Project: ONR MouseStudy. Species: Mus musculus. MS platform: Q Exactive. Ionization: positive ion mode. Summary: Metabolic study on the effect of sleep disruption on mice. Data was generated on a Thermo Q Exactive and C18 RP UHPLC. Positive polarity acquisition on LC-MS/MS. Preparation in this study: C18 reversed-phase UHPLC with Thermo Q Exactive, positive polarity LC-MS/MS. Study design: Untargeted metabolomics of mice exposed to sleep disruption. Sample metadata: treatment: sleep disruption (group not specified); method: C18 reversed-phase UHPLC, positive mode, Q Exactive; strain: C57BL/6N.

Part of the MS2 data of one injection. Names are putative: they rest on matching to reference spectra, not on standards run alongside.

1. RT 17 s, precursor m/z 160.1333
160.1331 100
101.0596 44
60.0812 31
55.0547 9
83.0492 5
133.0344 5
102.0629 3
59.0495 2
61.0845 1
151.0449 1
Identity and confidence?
The ion is C8H18NO2+. Confidence 1.00.
Peaks:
  160.1331 = C8H18NO2+ precursor
  101.0596 = C5H9O2+ loss of C3H9N
  83.0492 = C5H7O+ loss of C3H11NO
  60.0812 = C3H10N+
  55.0547 = C4H7+

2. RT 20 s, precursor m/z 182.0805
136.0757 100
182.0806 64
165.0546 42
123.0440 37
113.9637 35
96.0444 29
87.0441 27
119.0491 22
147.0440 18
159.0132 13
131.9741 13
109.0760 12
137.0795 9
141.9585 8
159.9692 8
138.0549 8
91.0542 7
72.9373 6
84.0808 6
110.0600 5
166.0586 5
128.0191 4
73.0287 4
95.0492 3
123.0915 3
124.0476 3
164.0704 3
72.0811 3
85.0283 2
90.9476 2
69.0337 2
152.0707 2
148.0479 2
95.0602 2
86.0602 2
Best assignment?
Level 3: C9H11NO3 | [M+H]+ | Tyrosine or isomer | C(N)(Cc1ccc(O)cc1)C(=O)O.
Peaks:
  182.0806 = C9H12NO3+ precursor
  165.0546 = C9H9O3+ loss of NH3
  147.0440 = C9H7O2+ loss of H2O + NH3
  136.0757 = C8H10NO+ loss of CH2O2
  123.0440 = C7H7O2+ loss of C2H5NO
  119.0491 = C8H7O+ loss of CH5NO2
  95.0492 = C6H7O+ loss of C3H5NO2
  91.0542 = C7H7+ loss of C2H5NO3

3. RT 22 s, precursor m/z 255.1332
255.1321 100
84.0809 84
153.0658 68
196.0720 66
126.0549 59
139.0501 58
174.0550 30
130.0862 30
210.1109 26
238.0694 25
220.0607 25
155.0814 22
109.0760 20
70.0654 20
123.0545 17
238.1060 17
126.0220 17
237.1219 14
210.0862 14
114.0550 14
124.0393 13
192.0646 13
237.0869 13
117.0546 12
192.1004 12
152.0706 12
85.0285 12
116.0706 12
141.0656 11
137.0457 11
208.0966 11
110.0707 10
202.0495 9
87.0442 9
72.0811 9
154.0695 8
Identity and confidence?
Ion formula probably C12H19N2O4+. Class: Carboxylic acids and derivatives. Confidence 0.78.
Peaks:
  255.1321 = C12H19N2O4+ precursor
  238.1060 = C12H16NO4+ loss of NH3
  237.1219 = C12H17N2O3+ loss of H2O
  208.0966 = C11H14NO3+ loss of CH5NO
  196.0720 = C10H12O4+•
  192.0646 = C10H10NO3+ loss of C2H9NO
  174.0550 = C10H8NO2+ loss of C2H11NO2
  155.0814 = C7H11N2O2+
  153.0658 = C7H9N2O2+
  152.0706 = C8H10NO2+
  141.0656 = C6H9N2O2+
  139.0501 = C6H7N2O2+
  130.0862 = C6H12NO2+
  126.0549 = C6H8NO2+
  124.0393 = C6H6NO2+
  123.0545 = C6H7N2O+
  117.0546 = C5H9O3+
  116.0706 = C5H10NO2+
  114.0550 = C5H8NO2+
  109.0760 = C6H9N2+
  87.0442 = C4H7O2+
  85.0285 = C4H5O2+
  84.0809 = C5H10N+
  72.0811 = C4H10N+
  70.0654 = C4H8N+

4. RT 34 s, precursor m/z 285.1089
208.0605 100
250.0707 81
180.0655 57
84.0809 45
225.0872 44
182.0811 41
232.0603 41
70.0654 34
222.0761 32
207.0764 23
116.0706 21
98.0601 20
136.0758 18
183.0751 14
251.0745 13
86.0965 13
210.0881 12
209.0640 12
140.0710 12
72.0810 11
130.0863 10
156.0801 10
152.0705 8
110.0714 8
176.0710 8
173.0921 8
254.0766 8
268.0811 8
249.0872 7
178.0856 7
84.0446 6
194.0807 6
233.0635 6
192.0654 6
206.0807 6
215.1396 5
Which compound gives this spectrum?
The ion is C12H17N2O6+. Confidence 0.99.
Peaks:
  268.0811 = C12H14NO6+ loss of NH3
  250.0707 = C12H12NO5+ loss of H2O + NH3
  249.0872 = C12H13N2O4+ loss of 2 H2O
  232.0603 = C12H10NO4+ loss of 2 H2O + NH3
  225.0872 = C10H13N2O4+ loss of C2H4O2
  222.0761 = C11H12NO4+ loss of CH5NO2
  210.0881 = C11H14O4+•
  208.0605 = C10H10NO4+ loss of C2H7NO2
  207.0764 = C10H11N2O3+ loss of C2H6O3
  206.0807 = C11H12NO3+ loss of CH5NO3
  194.0807 = C10H12NO3+ loss of C2H5NO3
  192.0654 = C10H10NO3+ loss of C2H7NO3
  182.0811 = C9H12NO3+
  180.0655 = C9H10NO3+
  178.0856 = C10H12NO2+
  176.0710 = C10H10NO2+
  173.0921 = C7H13N2O3+
  156.0801 = C11H10N+
  152.0705 = C8H10NO2+
  140.0710 = C7H10NO2+
  136.0758 = C8H10NO+
  130.0863 = C6H12NO2+
  116.0706 = C5H10NO2+
  98.0601 = C5H8NO+
  86.0965 = C5H12N+
  84.0809 = C5H10N+
  84.0446 = C4H6NO+
  72.0810 = C4H10N+
  70.0654 = C4H8N+

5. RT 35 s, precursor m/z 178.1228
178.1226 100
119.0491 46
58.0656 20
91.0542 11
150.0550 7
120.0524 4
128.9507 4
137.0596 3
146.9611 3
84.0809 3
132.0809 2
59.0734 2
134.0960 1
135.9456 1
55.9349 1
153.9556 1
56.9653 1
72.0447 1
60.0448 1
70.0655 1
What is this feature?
The ion is C11H16NO+. Confidence 1.00.
Possible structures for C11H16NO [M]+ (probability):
  (3-formylphenyl)methyl-trimethylazanium, C[N+](C)(C)Cc1cccc(C=O)c1 (34%)
  (2-formylphenyl)methyl-trimethylazanium, C[N+](C)(C)Cc1ccccc1C=O (27%)
  trimethyl(phenacyl)azanium, C[N+](C)(C)CC(=O)c1ccccc1 (16%)
  (4-formylphenyl)methyl-trimethylazanium, C[N+](C)(C)Cc1ccc(C=O)cc1 (4%)
  none of these (19%)
Peaks:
  178.1226 = C11H16NO+ precursor
  132.0809 = C9H10N+ loss of C2H6O
  119.0491 = C8H7O+ loss of C3H9N
  91.0542 = C7H7+ loss of C4H9NO
  84.0809 = C5H10N+ loss of C6H6O
  58.0656 = C3H8N+

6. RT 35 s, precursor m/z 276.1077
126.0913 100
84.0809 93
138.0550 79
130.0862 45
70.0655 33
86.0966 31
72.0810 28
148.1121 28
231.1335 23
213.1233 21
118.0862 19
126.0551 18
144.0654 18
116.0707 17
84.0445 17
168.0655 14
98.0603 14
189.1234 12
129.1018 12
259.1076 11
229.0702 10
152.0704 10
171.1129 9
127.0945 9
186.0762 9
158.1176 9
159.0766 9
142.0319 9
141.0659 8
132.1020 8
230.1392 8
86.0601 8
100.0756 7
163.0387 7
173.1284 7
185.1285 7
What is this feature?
The ion is C11H18NO7+. Confidence 1.00.
Possible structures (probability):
  N-Acetylmuramic Acid, CC(=O)NC1C(O)OC(CO)C(O)C1OC(C)C(=O)O as [M+H-H2O]+ (28%)
  CC(O)=NC1C2OCC(O2)C(O)C1OC(C)C(=O)O as [M+H]+ (25%)
  C=CC(=O)N(C(C)=O)C1C(O)OC(CO)C(O)C1O as [M+H]+ (23%)
  none of these (24%)
Peaks:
  229.0702 = C10H13O6+ loss of CH5NO
  186.0762 = C8H12NO4+ loss of C3H6O3
  168.0655 = C8H10NO3+
  163.0387 = C9H7O3+
  158.1176 = C8H16NO2+
  152.0704 = C8H10NO2+
  144.0654 = C6H10NO3+
  138.0550 = C7H8NO2+
  132.1020 = C6H14NO2+
  130.0862 = C6H12NO2+
  126.0913 = C7H12NO+
  126.0551 = C6H8NO2+
  118.0862 = C5H12NO2+
  116.0707 = C5H10NO2+
  100.0756 = C5H10NO+
  98.0603 = C5H8NO+
  86.0966 = C5H12N+
  86.0601 = C4H8NO+
  84.0809 = C5H10N+
  84.0445 = C4H6NO+
  72.0810 = C4H10N+
  70.0655 = C4H8N+

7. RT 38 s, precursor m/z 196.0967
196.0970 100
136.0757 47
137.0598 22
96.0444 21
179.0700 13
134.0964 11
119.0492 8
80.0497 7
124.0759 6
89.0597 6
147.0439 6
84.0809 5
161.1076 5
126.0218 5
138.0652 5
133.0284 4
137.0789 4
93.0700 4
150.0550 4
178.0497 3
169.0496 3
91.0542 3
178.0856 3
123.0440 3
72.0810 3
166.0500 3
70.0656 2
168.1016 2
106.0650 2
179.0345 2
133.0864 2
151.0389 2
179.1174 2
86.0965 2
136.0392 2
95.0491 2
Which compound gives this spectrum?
Ion formula probably C10H14NO3+. Confidence 0.74.
Possible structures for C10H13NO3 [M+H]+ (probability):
  Tyrosine methyl ester, COC(=O)C(N)Cc1ccc(O)cc1 (43%)
  none of these (57%)
Peaks:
  196.0970 = C10H14NO3+ precursor
  179.0700 = C10H11O3+ loss of NH3
  178.0856 = C10H12NO2+ loss of H2O
  168.1016 = C9H14NO2+ loss of CO
  166.0500 = C8H8NO3+ loss of C2H6
  150.0550 = C8H8NO2+ loss of C2H6O
  147.0439 = C9H7O2+ loss of CH7NO
  137.0598 = C8H9O2+ loss of C2H5NO
  136.0757 = C8H10NO+ loss of C2H4O2
  134.0964 = C9H12N+ loss of CH2O3
  133.0284 = C8H5O2+ loss of C2H9NO
  124.0759 = C7H10NO+ loss of C3H4O2
  123.0440 = C7H7O2+ loss of C3H7NO
  119.0492 = C8H7O+ loss of C2H7NO2
  106.0650 = C7H8N+ loss of C3H6O3
  96.0444 = C5H6NO+
  93.0700 = C7H9+
  91.0542 = C7H7+
  89.0597 = C4H9O2+
  84.0809 = C5H10N+
  80.0497 = C5H6N+
  72.0810 = C4H10N+
  70.0656 = C4H8N+

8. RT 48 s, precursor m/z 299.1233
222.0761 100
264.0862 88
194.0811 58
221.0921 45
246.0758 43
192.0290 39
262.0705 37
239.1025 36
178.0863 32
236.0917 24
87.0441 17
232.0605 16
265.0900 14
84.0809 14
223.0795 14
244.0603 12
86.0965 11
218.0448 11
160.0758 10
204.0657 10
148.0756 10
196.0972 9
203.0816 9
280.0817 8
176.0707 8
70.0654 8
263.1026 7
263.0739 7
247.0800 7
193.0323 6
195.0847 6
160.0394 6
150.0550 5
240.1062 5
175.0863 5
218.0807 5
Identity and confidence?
The ion is C13H19N2O6+. Confidence 0.94.
Peaks:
  264.0862 = C13H14NO5+ loss of H2O + NH3
  263.1026 = C13H15N2O4+ loss of 2 H2O
  246.0758 = C13H12NO4+ loss of 2 H2O + NH3
  239.1025 = C11H15N2O4+ loss of C2H4O2
  236.0917 = C12H14NO4+ loss of CH5NO2
  232.0605 = C12H10NO4+ loss of CH9NO2
  222.0761 = C11H12NO4+ loss of C2H7NO2
  221.0921 = C11H13N2O3+ loss of C2H6O3
  218.0807 = C12H12NO3+ loss of CH7NO3
  218.0448 = C11H8NO4+ loss of C2H11NO2
  204.0657 = C11H10NO3+ loss of C2H9NO3
  203.0816 = C11H11N2O2+ loss of C2H8O4
  196.0972 = C10H14NO3+
  194.0811 = C10H12NO3+
  178.0863 = C10H12NO2+
  176.0707 = C10H10NO2+
  175.0863 = C10H11N2O+
  160.0758 = C10H10NO+
  160.0394 = C9H6NO2+
  150.0550 = C8H8NO2+
  148.0756 = C9H10NO+
  87.0441 = C4H7O2+
  86.0965 = C5H12N+
  84.0809 = C5H10N+
  70.0654 = C4H8N+

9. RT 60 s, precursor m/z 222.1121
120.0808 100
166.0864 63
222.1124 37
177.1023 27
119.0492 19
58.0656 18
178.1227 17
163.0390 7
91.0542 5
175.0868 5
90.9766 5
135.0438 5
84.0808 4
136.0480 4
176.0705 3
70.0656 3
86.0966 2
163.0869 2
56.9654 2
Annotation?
Level 2: C12H15NO3 | [M+H]+ | CCC(=O)NC(Cc1ccccc1)C(=O)O.
Peaks:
  222.1124 = C12H16NO3+ precursor
  178.1227 = C11H16NO+ loss of CO2
  176.0705 = C10H10NO2+ loss of C2H6O
  166.0864 = C9H12NO2+ (piece *NC(Cc1ccccc1)C(=O)O)
  163.0390 = C9H7O3+ loss of C3H9N
  135.0438 = C8H7O2+ loss of C4H9NO
  120.0808 = C8H10N+ phenylalanine immonium
  119.0492 = C8H7O+
  91.0542 = C7H7+ benzyl/tropylium
  86.0966 = C5H12N+
  84.0808 = C5H10N+
  70.0656 = C4H8N+
  58.0656 = C3H8N+

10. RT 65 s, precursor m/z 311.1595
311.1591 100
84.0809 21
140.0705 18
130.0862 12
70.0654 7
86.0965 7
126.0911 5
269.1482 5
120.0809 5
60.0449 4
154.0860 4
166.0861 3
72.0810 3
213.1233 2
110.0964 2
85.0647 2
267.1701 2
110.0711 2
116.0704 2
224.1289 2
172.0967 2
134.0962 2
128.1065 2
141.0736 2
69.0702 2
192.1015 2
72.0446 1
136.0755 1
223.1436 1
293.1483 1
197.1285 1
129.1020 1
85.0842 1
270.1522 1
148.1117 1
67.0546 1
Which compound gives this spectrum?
Ion C15H23N2O5+, likely [M+H]+ of C15H22N2O5; structure open. Class: Carboxylic acids and derivatives. Confidence 0.95.
Possible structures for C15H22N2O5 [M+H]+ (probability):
  COc1cn(CCCCC(NC(C)=O)C(=O)O)c(C)cc1=O (in silico) (7%)
  CCc1c(O)c(=O)ccn1CCCCC(NC(C)=O)C(=O)O (in silico) (3%)
  none of these (90%)
Peaks:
  311.1591 = C15H23N2O5+ precursor
  293.1483 = C15H21N2O4+ loss of H2O
  269.1482 = C13H21N2O4+ loss of C2H2O
  267.1701 = C14H23N2O3+ loss of CO2
  224.1289 = C12H18NO3+ loss of C3H5NO2
  223.1436 = C12H19N2O2+ loss of C3H4O3
  213.1233 = C10H17N2O3+ loss of C5H6O2
  192.1015 = C11H14NO2+
  172.0967 = C8H14NO3+
  166.0861 = C9H12NO2+
  154.0860 = C8H12NO2+
  140.0705 = C7H10NO2+
  136.0755 = C8H10NO+
  134.0962 = C9H12N+
  130.0862 = C6H12NO2+
  128.1065 = C7H14NO+
  126.0911 = C7H12NO+
  120.0809 = C8H10N+
  116.0704 = C5H10NO2+
  110.0964 = C7H12N+
  86.0965 = C5H12N+
  85.0647 = C5H9O+
  84.0809 = C5H10N+
  72.0810 = C4H10N+
  72.0446 = C3H6NO+
  70.0654 = C4H8N+
  69.0702 = C5H9+
  60.0449 = C2H6NO+

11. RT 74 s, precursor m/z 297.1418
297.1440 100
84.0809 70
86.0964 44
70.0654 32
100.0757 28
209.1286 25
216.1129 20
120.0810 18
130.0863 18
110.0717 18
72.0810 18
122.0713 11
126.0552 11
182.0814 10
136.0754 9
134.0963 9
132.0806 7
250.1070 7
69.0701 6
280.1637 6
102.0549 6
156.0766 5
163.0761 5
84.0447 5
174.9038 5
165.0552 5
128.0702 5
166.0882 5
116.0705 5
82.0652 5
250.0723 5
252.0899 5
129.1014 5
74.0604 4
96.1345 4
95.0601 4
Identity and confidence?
The ion is C12H22N2NaO5+. This ion alone may not settle the call. Confidence 0.95.
Peaks:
  297.1440 = C12H22N2NaO5+ precursor
  209.1286 = C11H17N2O2+ loss of CH5NaO3
  182.0814 = C9H12NO3+
  165.0552 = C9H9O3+
  163.0761 = C10H11O2+
  136.0754 = C8H10NO+
  134.0963 = C9H12N+
  132.0806 = C9H10N+
  130.0863 = C6H12NO2+
  129.1014 = C6H13N2O+
  128.0702 = C6H10NO2+
  126.0552 = C6H8NO2+
  120.0810 = C8H10N+
  116.0705 = C5H10NO2+
  102.0549 = C4H8NO2+
  100.0757 = C5H10NO+
  95.0601 = C5H7N2+
  86.0964 = C5H12N+
  84.0809 = C5H10N+
  84.0447 = C4H6NO+
  82.0652 = C5H8N+
  74.0604 = C3H8NO+
  72.0810 = C4H10N+
  70.0654 = C4H8N+
  69.0701 = C5H9+

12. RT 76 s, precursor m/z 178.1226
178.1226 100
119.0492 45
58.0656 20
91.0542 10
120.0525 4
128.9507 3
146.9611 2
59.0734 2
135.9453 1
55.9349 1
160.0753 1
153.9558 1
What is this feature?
The ion is C11H16NO+. Class: Benzene and substituted derivatives. Confidence 1.00.
Possible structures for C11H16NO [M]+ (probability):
  (3-formylphenyl)methyl-trimethylazanium, C[N+](C)(C)Cc1cccc(C=O)c1 (34%)
  (2-formylphenyl)methyl-trimethylazanium, C[N+](C)(C)Cc1ccccc1C=O (27%)
  trimethyl(phenacyl)azanium, C[N+](C)(C)CC(=O)c1ccccc1 (16%)
  (4-formylphenyl)methyl-trimethylazanium, C[N+](C)(C)Cc1ccc(C=O)cc1 (4%)
  none of these (19%)
Peaks:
  178.1226 = C11H16NO+ precursor
  119.0492 = C8H7O+ loss of C3H9N
  91.0542 = C7H7+ loss of C4H9NO
  58.0656 = C3H8N+

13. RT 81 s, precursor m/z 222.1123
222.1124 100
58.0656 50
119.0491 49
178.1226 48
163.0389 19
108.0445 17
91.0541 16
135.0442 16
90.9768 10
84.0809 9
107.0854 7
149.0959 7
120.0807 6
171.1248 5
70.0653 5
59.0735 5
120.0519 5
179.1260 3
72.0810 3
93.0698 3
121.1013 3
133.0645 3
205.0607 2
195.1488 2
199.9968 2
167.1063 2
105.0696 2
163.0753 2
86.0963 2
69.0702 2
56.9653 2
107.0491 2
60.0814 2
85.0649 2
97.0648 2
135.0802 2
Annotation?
The ion is C12H16NO3+. Confidence 1.00.
Possible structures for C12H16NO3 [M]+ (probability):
  C[N+](C)(C)CC(=O)c1ccc(C(=O)O)cc1 (in silico) (9%)
  C[N+](C)(C)C(C(=O)O)C(=O)c1ccccc1 (in silico) (7%)
  none of these (84%)
Peaks:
  222.1124 = C12H16NO3+ precursor
  178.1226 = C11H16NO+ loss of CO2
  167.1063 = C10H15O2+ loss of C2HNO
  163.0753 = C10H11O2+ loss of C2H5NO
  163.0389 = C9H7O3+ loss of C3H9N
  149.0959 = C10H13O+ loss of C2H3NO2
  135.0442 = C8H7O2+ loss of C4H9NO
  133.0645 = C9H9O+ loss of C3H7NO2
  120.0807 = C8H10N+
  119.0491 = C8H7O+
  108.0445 = C6H6NO+
  107.0854 = C8H11+
  107.0491 = C7H7O+
  105.0696 = C8H9+
  93.0698 = C7H9+
  91.0541 = C7H7+
  86.0963 = C5H12N+
  84.0809 = C5H10N+
  72.0810 = C4H10N+
  70.0653 = C4H8N+
  69.0702 = C5H9+
  58.0656 = C3H8N+

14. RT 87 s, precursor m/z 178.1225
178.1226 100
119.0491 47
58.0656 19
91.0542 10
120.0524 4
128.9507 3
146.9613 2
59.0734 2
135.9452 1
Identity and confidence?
The ion is C11H16NO+. Class: Benzene and substituted derivatives. Confidence 1.00.
Possible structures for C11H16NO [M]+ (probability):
  (3-formylphenyl)methyl-trimethylazanium, C[N+](C)(C)Cc1cccc(C=O)c1 (34%)
  (2-formylphenyl)methyl-trimethylazanium, C[N+](C)(C)Cc1ccccc1C=O (27%)
  trimethyl(phenacyl)azanium, C[N+](C)(C)CC(=O)c1ccccc1 (16%)
  (4-formylphenyl)methyl-trimethylazanium, C[N+](C)(C)Cc1ccc(C=O)cc1 (4%)
  none of these (19%)
Peaks:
  178.1226 = C11H16NO+ precursor
  119.0491 = C8H7O+ loss of C3H9N
  91.0542 = C7H7+ loss of C4H9NO
  58.0656 = C3H8N+

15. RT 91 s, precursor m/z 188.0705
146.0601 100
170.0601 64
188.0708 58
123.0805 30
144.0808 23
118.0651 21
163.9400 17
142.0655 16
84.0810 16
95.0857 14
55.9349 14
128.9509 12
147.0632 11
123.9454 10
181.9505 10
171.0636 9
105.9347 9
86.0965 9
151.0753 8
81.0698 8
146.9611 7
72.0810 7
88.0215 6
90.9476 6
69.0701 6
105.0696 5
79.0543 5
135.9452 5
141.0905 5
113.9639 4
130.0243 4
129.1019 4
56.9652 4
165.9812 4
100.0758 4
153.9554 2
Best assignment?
The ion is C11H10NO2+. Confidence 1.00.
Peaks:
  188.0708 = C11H10NO2+ precursor
  170.0601 = C11H8NO+ loss of H2O
  146.0601 = C9H8NO+ loss of C2H2O
  144.0808 = C10H10N+ loss of CO2
  142.0655 = C10H8N+ loss of CH2O2
  118.0651 = C8H8N+ loss of C3H2O2
  105.0696 = C8H9+ loss of C3HNO2
  79.0543 = C6H7+

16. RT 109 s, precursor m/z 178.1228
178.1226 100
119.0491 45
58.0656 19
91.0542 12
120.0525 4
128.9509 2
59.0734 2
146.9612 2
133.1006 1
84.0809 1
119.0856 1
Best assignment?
The ion is C11H16NO+. Class: Benzene and substituted derivatives. Confidence 1.00.
Possible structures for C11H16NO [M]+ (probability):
  (3-formylphenyl)methyl-trimethylazanium, C[N+](C)(C)Cc1cccc(C=O)c1 (34%)
  (2-formylphenyl)methyl-trimethylazanium, C[N+](C)(C)Cc1ccccc1C=O (27%)
  trimethyl(phenacyl)azanium, C[N+](C)(C)CC(=O)c1ccccc1 (16%)
  (4-formylphenyl)methyl-trimethylazanium, C[N+](C)(C)Cc1ccc(C=O)cc1 (4%)
  none of these (19%)
Peaks:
  178.1226 = C11H16NO+ precursor
  119.0491 = C8H7O+ loss of C3H9N
  91.0542 = C7H7+ loss of C4H9NO
  58.0656 = C3H8N+

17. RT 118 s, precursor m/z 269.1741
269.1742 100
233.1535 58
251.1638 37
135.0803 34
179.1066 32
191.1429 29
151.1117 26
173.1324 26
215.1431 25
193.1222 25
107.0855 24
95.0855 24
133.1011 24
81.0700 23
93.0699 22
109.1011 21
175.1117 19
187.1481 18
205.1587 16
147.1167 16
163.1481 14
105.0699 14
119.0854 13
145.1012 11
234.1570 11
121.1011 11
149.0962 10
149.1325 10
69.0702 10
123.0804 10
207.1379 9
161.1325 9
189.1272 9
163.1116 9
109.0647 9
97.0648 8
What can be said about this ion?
Ion C15H25O4+, likely [M+H]+ of C15H24O4; structure open. Confidence 0.89.
Possible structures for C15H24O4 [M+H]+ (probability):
  Deoxydihydro-artemisinin, CC1CCC2C(C)C(O)OC3OC4(C)CCC1C32O4 (10%)
  CC1CCC2C(C)COC3OC4(C)CCC1C32OO4 (3%)
  none of these (87%)
Peaks:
  269.1742 = C15H25O4+ precursor
  251.1638 = C15H23O3+ loss of H2O
  233.1535 = C15H21O2+ loss of 2 H2O
  215.1431 = C15H19O+ loss of 3 H2O
  207.1379 = C13H19O2+ loss of C2H6O2
  205.1587 = C14H21O+ loss of CH2O2 + H2O
  193.1222 = C12H17O2+ loss of C3H8O2
  191.1429 = C13H19O+ loss of C2H6O3
  189.1272 = C13H17O+ loss of C2H8O3
  187.1481 = C14H19+ loss of CH6O4
  179.1066 = C11H15O2+ loss of C4H10O2
  175.1117 = C12H15O+ loss of C3H10O3
  173.1324 = C13H17+ loss of C2H8O4
  163.1481 = C12H19+
  163.1116 = C11H15O+
  161.1325 = C12H17+
  151.1117 = C10H15O+
  149.1325 = C11H17+
  149.0962 = C10H13O+
  147.1167 = C11H15+
  145.1012 = C11H13+
  135.0803 = C9H11O+
  123.0804 = C8H11O+
  119.0854 = C9H11+
  109.1011 = C8H13+
  109.0647 = C7H9O+
  107.0855 = C8H11+
  105.0699 = C8H9+
  97.0648 = C6H9O+
  95.0855 = C7H11+
  93.0699 = C7H9+
  81.0700 = C6H9+
  69.0702 = C5H9+

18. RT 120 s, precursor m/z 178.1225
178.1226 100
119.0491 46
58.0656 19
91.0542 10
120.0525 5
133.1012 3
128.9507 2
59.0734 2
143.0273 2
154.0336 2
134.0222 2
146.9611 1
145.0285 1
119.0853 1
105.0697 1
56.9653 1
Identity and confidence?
The ion is C11H16NO+. Confidence 1.00.
Possible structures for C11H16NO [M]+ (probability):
  (3-formylphenyl)methyl-trimethylazanium, C[N+](C)(C)Cc1cccc(C=O)c1 (34%)
  (2-formylphenyl)methyl-trimethylazanium, C[N+](C)(C)Cc1ccccc1C=O (27%)
  trimethyl(phenacyl)azanium, C[N+](C)(C)CC(=O)c1ccccc1 (16%)
  (4-formylphenyl)methyl-trimethylazanium, C[N+](C)(C)Cc1ccc(C=O)cc1 (4%)
  none of these (19%)
Peaks:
  178.1226 = C11H16NO+ precursor
  119.0491 = C8H7O+ loss of C3H9N
  91.0542 = C7H7+ loss of C4H9NO
  58.0656 = C3H8N+
